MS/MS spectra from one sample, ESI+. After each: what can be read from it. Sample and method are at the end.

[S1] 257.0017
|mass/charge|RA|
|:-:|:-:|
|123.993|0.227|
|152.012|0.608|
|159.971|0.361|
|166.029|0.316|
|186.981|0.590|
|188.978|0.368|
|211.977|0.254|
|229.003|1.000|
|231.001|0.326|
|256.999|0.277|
C9H7Cl2N4O+; most likely C9H6Cl2N4O as [M+H]+. No structure assigned. Likely class: Benzene and substituted derivatives. (p = 0.97). RT 203 s.
Possible structures for C9H6Cl2N4O [M+H]+ (probability): 3-amino-6-(2,3-dichlorophenyl)-4H-1,2,4-triazin-5-one, Nc1nnc(-c2cccc(Cl)c2Cl)c(=O)[nH]1, p=0.48; something else, p=0.52
Fragment ions: m/z 123.993 C6H3ClN+; m/z 159.971 C6H4Cl2N+; m/z 186.981 C7H5Cl2N2+; m/z 211.977 C8H4Cl2N3+; m/z 229.003 C8H7Cl2N4+; m/z 256.999 C9H7Cl2N4O+ precursor

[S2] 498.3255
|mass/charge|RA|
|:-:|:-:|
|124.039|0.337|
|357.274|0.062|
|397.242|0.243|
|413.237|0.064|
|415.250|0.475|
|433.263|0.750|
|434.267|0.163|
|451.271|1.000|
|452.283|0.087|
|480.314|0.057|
C30H44NO5+; most likely C30H43NO5 as [M+H]+. No structure assigned. Likely class: Steroids and steroid derivatives. (p = 0.93). RT 421 s.
Possible structures for C30H43NO5 [M+H]+ (probability): CC(CCC(=O)O)C1CCC2C3C(O)CC4CC(OC(=O)c5ccncc5)CCC4(C)C3CCC12C (in silico), p=0.10; CC(CCC(=O)O)C1CCC2C3C(O)CC4CC(OC(=O)c5cccnc5)CCC4(C)C3CCC12C (in silico), p=0.07; CC(CCC(=O)O)C1CCC2C3CCC4CC(OC(=O)c5ccncc5)CCC4(C)C3CC(O)C12C (in silico), p=0.04; something else, p=0.79
Fragment ions: m/z 124.039 C6H6NO2+; m/z 357.274 C24H37O2+; m/z 452.283 C28H38NO4+; m/z 480.314 C30H42NO4+

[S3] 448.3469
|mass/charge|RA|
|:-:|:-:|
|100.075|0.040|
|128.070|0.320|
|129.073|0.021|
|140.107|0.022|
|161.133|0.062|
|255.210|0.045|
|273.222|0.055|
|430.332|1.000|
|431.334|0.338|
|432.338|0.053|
Composition C27H46NO4+; not identified further. Likely class: Steroids and steroid derivatives. (p = 1.00). RT 251 s.
Fragment ions: m/z 100.075 C5H10NO+; m/z 128.070 C6H10NO2+; m/z 161.133 C12H17+; m/z 255.210 C19H27+; m/z 273.222 C19H29O+; m/z 430.332 C27H44NO3+

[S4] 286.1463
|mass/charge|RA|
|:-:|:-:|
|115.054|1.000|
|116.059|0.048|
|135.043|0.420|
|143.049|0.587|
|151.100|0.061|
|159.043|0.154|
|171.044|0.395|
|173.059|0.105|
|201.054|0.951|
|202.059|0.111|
Composition C17H20NO3+; not identified further. Likely class: Benzodioxoles. (p = 1.00). RT 333 s.
Fragment ions: m/z 115.054 C9H7+; m/z 135.043 C8H7O2+; m/z 143.049 C10H7O+; m/z 159.043 C10H7O2+; m/z 171.044 C11H7O2+; m/z 173.059 C11H9O2+; m/z 201.054 C12H9O3+

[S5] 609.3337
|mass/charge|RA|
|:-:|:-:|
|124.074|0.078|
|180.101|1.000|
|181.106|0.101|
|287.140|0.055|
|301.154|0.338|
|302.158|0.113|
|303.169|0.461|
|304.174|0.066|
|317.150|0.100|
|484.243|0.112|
C33H45N4O7+; most likely C33H44N4O7 as [M+H]+. No structure assigned. Likely class: Tetrapyrroles and derivatives. (p = 0.91). RT 269 s.
Possible structures for C33H44N4O7 [M+H]+ (probability): CCC1=C(C)C(Cc2[nH]c(Cc3[nH]c(CC4NC(=O)C(C)=C4CCO)c(C)c3CCC(=O)O)c(CCC(=O)O)c2C)NC1=O, p=0.12; CCC1C(=O)NC(Cc2[nH]c(Cc3[nH]c(C=C4NC(=O)C(C)C4CC)c(C)c3CCC(=O)O)c(CCC(=O)O)c2C)C1=CO, p=0.03; something else, p=0.85
Fragment ions: m/z 124.074 C7H10NO+; m/z 180.101 C10H14NO2+; m/z 303.169 C17H23N2O3+

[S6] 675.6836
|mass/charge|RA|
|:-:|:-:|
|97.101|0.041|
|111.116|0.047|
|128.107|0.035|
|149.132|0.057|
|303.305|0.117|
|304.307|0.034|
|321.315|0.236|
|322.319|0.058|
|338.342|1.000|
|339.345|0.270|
Composition C44H87N2O2+; not identified further. Likely class: Fatty Acyls. (p = 0.99). RT 552 s.
Fragment ions: m/z 97.101 C7H13+; m/z 111.116 C8H15+; m/z 149.132 C11H17+; m/z 303.305 C22H39+; m/z 321.315 C22H41O+; m/z 338.342 C22H44NO+

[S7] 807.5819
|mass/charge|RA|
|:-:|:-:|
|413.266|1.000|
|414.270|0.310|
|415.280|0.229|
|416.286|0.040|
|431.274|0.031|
Composition C48H80NaO8+; not identified further. Likely class: Steroids and steroid derivatives. (p = 0.96). RT 339 s.
Possible structures for C24H40O4 [2M+Na]+ (probability): ChenoDeoxyCholic acid, CC(CCC(=O)O)C1CCC2C3C(O)CC4CC(O)CCC4(C)C3CCC12C, p=0.12; Hyodeoxycholic acid, CC(CCC(=O)O)C1CCC2C3CC(O)C4CC(O)CCC4(C)C3CCC12C, p=0.09; CC(CCC(=O)O)C1CCC2C3CCC4CC(O)CCC4(C)C3C(O)CC12C, p=0.07; Isodeoxycholic acid, CC(CCC(=O)O)C1CCC2C3C(O)CC4CCCCC4(C)C3CC(O)C12C, p=0.03; something else, p=0.69

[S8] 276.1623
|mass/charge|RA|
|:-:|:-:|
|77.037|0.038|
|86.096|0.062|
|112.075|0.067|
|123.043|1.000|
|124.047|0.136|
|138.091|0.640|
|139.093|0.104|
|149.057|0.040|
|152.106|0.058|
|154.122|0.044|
C16H22NO3+; most likely C16H21NO3 as [M+H]+. No structure assigned. (p = 0.92). RT 252 s.
Possible structures for C16H21NO3 [M+H]+ (probability): O=C(C=CCCc1ccc(O)c(O)c1)N1CCCCC1 (in silico), p=0.18; something else, p=0.82
Fragment ions: m/z 86.096 C5H12N+; m/z 112.075 C6H10NO+; m/z 123.043 C7H7O2+; m/z 138.091 C8H12NO+; m/z 152.106 C9H14NO+; m/z 154.122 C9H16NO+

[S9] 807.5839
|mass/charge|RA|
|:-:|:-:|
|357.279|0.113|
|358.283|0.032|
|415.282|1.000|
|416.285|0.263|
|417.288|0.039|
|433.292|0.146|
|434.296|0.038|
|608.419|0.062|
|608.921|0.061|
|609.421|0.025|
Composition C48H80NaO8+; not identified further. Likely class: Steroids and steroid derivatives. (p = 1.00). RT 359 s.
Possible structures for C24H40O4 [2M+Na]+ (probability): Deoxycholic acid, CC(CCC(=O)O)C1CCC2C3CCC4CC(O)CCC4(C)C3CC(O)C12C, p=0.30; ChenoDeoxyCholic acid, CC(CCC(=O)O)C1CCC2C3C(O)CC4CC(O)CCC4(C)C3CCC12C, p=0.12; something else, p=0.58

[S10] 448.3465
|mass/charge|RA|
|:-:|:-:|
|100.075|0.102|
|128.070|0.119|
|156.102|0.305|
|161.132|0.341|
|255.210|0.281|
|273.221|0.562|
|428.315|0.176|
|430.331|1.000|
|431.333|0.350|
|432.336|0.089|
Composition C27H46NO4+; not identified further. Likely class: Steroids and steroid derivatives. (p = 1.00). RT 262 s.
Fragment ions: m/z 100.075 C5H10NO+; m/z 128.070 C6H10NO2+; m/z 156.102 C8H14NO2+; m/z 161.132 C12H17+; m/z 255.210 C19H27+; m/z 273.221 C19H29O+; m/z 430.331 C27H44NO3+

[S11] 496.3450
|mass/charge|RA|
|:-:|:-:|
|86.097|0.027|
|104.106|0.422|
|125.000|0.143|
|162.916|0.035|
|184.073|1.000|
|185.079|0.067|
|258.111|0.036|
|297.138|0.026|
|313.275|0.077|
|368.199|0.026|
Composition C24H51NO7P+; not identified further. Likely class: Glycerophospholipids. (p = 0.99). RT 389 s.
Fragment ions: m/z 104.106 C5H14NO+; m/z 125.000 C2H6O4P+; m/z 184.073 C5H15NO4P+; m/z 185.079 C9H13O4+; m/z 313.275 C19H37O3+

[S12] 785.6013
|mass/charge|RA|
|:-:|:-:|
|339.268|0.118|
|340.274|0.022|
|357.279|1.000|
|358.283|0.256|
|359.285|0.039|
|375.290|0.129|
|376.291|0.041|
Composition C48H81O8+; not identified further. Likely class: Steroids and steroid derivatives. (p = 0.99). RT 336 s.
Possible structures for C24H40O4 [2M+H]+ (probability): Deoxycholic acid, CC(CCC(=O)O)C1CCC2C3CCC4CC(O)CCC4(C)C3CC(O)C12C, p=0.30; something else, p=0.70
Fragment ions: m/z 339.268 C24H35O+; m/z 357.279 C24H37O2+; m/z 375.290 C24H39O3+

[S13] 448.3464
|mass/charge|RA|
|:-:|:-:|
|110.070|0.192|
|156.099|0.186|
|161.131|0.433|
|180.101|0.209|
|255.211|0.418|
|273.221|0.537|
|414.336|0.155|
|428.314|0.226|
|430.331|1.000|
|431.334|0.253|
Composition C27H46NO4+; not identified further. Likely class: Steroids and steroid derivatives. (p = 0.95). RT 263 s.
Fragment ions: m/z 161.131 C12H17+; m/z 180.101 C10H14NO2+; m/z 255.211 C19H27+; m/z 273.221 C19H29O+; m/z 430.331 C27H44NO3+

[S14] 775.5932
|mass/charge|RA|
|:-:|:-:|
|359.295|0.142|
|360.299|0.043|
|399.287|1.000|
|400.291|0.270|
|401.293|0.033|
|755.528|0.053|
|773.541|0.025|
Composition C48H80NaO6+; not identified further. Likely class: Steroids and steroid derivatives. (p = 1.00). RT 416 s.
Fragment ions: m/z 359.295 C24H39O2+

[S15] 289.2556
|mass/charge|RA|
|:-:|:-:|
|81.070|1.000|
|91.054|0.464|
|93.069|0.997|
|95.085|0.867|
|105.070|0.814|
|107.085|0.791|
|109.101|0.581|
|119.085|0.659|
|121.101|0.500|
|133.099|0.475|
Composition C20H33O+; not identified further. Likely class: Prenol lipids. (p = 1.00). RT 400 s.
Fragment ions: m/z 81.070 C6H9+; m/z 91.054 C7H7+; m/z 93.069 C7H9+; m/z 95.085 C7H11+; m/z 105.070 C8H9+; m/z 107.085 C8H11+; m/z 109.101 C8H13+; m/z 119.085 C9H11+; m/z 121.101 C9H13+; m/z 133.099 C10H13+

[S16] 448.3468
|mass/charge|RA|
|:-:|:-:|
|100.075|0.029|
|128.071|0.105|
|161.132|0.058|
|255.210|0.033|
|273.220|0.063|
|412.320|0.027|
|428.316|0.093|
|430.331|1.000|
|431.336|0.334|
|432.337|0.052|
Composition C27H46NO4+; not identified further. Likely class: Steroids and steroid derivatives. (p = 1.00). RT 244 s.
Fragment ions: m/z 128.071 C6H10NO2+; m/z 161.132 C12H17+; m/z 273.220 C19H29O+; m/z 430.331 C27H44NO3+

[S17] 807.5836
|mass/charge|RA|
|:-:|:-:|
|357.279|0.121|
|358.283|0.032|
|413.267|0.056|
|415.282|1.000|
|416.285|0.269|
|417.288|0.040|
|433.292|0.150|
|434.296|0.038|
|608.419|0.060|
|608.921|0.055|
Composition C48H80NaO8+; not identified further. Likely class: Steroids and steroid derivatives. (p = 1.00). RT 360 s.
Possible structures for C24H40O4 [2M+Na]+ (probability): Deoxycholic acid, CC(CCC(=O)O)C1CCC2C3CCC4CC(O)CCC4(C)C3CC(O)C12C, p=0.30; ChenoDeoxyCholic acid, CC(CCC(=O)O)C1CCC2C3C(O)CC4CC(O)CCC4(C)C3CCC12C, p=0.12; something else, p=0.58

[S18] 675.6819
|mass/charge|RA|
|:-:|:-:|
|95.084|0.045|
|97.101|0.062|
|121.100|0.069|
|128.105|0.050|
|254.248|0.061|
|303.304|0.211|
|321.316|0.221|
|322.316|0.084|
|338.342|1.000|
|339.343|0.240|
Composition C44H87N2O2+; not identified further. (p = 0.97). RT 551 s.
Fragment ions: m/z 95.084 C7H11+; m/z 97.101 C7H13+; m/z 121.100 C9H13+; m/z 128.105 C7H14NO+; m/z 254.248 C16H32NO+; m/z 303.304 C22H39+; m/z 321.316 C22H41O+; m/z 338.342 C22H44NO+

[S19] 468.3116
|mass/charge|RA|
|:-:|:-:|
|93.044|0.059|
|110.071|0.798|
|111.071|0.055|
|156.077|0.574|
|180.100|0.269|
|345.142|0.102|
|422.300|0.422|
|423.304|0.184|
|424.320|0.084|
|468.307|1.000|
C24H42N3O6+; most likely C24H41N3O6 as [M+H]+. No structure assigned. (p = 0.92). RT 244 s.
Fragment ions: m/z 93.044 C5H5N2+; m/z 110.071 C5H8N3+; m/z 156.077 C6H10N3O2+; m/z 180.100 C10H14NO2+; m/z 422.300 C23H40N3O4+; m/z 424.320 C23H42N3O4+; m/z 468.307 C24H42N3O6+ precursor

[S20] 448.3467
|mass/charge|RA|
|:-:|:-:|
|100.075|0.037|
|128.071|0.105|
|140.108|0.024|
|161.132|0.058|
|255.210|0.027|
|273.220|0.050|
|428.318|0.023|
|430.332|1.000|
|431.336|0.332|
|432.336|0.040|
Composition C27H46NO4+; not identified further. Likely class: Steroids and steroid derivatives. (p = 1.00). RT 245 s.
Fragment ions: m/z 128.071 C6H10NO2+; m/z 161.132 C12H17+; m/z 273.220 C19H29O+; m/z 430.332 C27H44NO3+

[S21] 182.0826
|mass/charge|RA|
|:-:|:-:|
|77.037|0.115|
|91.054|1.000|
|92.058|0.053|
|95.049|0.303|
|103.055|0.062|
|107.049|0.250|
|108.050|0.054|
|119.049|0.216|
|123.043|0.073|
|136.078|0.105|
Composition C9H12NO3+; not identified further. Likely class: Carboxylic acids and derivatives. (p = 1.00). RT 19 s.
Fragment ions: m/z 77.037 C6H5+; m/z 91.054 C7H7+; m/z 95.049 C6H7O+; m/z 103.055 C8H7+; m/z 107.049 C7H7O+; m/z 119.049 C8H7O+; m/z 123.043 C7H7O2+

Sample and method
Sample origin: Homo sapiens
Instrument: maXis
Preparation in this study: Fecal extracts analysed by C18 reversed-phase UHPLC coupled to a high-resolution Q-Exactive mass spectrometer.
Clinical group: healthy
Material: feces
Title: IBD Severity Part 2 Human Samples
Keywords: Human, IBD, Fecal, Serum
